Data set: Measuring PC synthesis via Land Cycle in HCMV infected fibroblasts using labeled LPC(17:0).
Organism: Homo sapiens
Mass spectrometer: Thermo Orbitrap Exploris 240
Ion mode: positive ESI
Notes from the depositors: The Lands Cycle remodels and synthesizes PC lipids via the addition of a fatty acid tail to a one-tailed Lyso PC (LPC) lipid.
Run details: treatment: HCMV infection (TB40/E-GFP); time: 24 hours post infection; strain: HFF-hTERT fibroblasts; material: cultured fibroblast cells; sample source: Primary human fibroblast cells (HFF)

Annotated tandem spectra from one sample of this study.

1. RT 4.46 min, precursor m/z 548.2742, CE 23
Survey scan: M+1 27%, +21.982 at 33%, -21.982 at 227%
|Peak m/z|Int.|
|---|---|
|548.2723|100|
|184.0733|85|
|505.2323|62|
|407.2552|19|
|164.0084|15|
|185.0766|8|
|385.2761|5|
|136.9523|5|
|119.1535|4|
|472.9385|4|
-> The ion is C27H44NNaO7P+. Class: Glycerophospholipids. (p = 0.97).
Fragment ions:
548.2723 C27H44NNaO7P+ (precursor)
505.2323 C25H39NaO7P+ (C2H5N lost)
407.2552 C25H36NaO3+
164.0084 C2H8NNaO4P+

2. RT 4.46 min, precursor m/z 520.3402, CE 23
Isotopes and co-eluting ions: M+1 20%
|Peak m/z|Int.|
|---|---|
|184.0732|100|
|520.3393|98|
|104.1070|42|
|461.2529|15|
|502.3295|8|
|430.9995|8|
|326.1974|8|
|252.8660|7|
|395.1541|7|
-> Level 3: LPC 18:2 | C26H50NO7P | [M+H]+. Double-bond position and branching are not determined.
Fragment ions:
520.3393 C26H51NO7P+ (precursor)
502.3295 C26H49NO6P+ (H2O lost)
184.0732 C5H15NO4P+
104.1070 C5H14NO+

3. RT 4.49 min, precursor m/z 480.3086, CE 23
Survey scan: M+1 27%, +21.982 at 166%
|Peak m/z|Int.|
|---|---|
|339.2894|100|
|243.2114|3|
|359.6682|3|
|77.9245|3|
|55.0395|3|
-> lysophosphatidylethanolamine; LPE 18:1; C23H46NO7P; [M+H]+. The chain is known only by its carbons and double bonds.
Fragment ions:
339.2894 C21H39O3+

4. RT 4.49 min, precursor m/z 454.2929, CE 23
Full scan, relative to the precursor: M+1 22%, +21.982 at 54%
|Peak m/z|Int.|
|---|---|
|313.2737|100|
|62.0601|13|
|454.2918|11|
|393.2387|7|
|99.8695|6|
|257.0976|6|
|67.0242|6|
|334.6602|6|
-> lysophosphatidylethanolamine; LPE 16:0; C21H44NO7P; [M+H]+. The spectrum gives chain length, not branching or attachment site.
Fragment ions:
454.2918 C21H45NO7P+ (precursor)
393.2387 C19H38O6P+ (C2H7NO lost)
313.2737 C19H37O3+
62.0601 C2H8NO+

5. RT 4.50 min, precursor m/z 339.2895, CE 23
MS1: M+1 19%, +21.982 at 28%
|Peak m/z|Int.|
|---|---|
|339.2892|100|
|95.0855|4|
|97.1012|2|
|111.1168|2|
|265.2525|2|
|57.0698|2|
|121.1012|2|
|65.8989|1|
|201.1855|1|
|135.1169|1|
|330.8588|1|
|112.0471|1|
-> The ion is C21H39O3+. Class: Glycerolipids. Possibly formed in the source. (p = 0.98).
Fragment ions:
339.2892 C21H39O3+ (precursor)
265.2525 C18H33O+ (C3H6O2 lost)
201.1855 C12H25O2+
135.1169 C10H15+
121.1012 C9H13+
111.1168 C8H15+
97.1012 C7H13+
95.0855 C7H11+
57.0698 C4H9+

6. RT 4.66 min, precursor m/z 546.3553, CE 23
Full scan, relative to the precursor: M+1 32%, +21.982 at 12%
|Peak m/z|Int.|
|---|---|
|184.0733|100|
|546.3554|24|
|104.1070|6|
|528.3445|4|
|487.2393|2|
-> Lipid: LPC 20:3 (C28H52NO7P, [M+H]+). Double-bond position and branching are not determined.
Fragment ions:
546.3554 C28H53NO7P+ (precursor)
184.0733 C5H15NO4P+
104.1070 C5H14NO+

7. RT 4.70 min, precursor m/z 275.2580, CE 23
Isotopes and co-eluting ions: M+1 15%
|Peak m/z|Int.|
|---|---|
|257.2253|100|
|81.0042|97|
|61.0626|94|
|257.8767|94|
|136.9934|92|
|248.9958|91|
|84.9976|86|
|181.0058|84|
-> Unassigned.

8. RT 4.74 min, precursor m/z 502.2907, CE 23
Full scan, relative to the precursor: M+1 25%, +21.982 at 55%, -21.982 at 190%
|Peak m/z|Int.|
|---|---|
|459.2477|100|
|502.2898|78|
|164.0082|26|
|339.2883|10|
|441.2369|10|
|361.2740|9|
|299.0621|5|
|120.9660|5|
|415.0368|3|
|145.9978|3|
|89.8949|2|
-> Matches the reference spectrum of LPE 18:1: C23H46NO7P, ion [M+Na]+. The chain is known only by its carbons and double bonds. Compound class: lysophosphatidylethanolamine.
Fragment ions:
502.2898 C23H46NNaO7P+ (precursor)
459.2477 C21H41NaO7P+ (C2H5N lost)
441.2369 C21H39NaO6P+ (C2H7NO lost)
339.2883 C21H39O3+
164.0082 C2H8NNaO4P+
145.9978 C2H6NNaO3P+
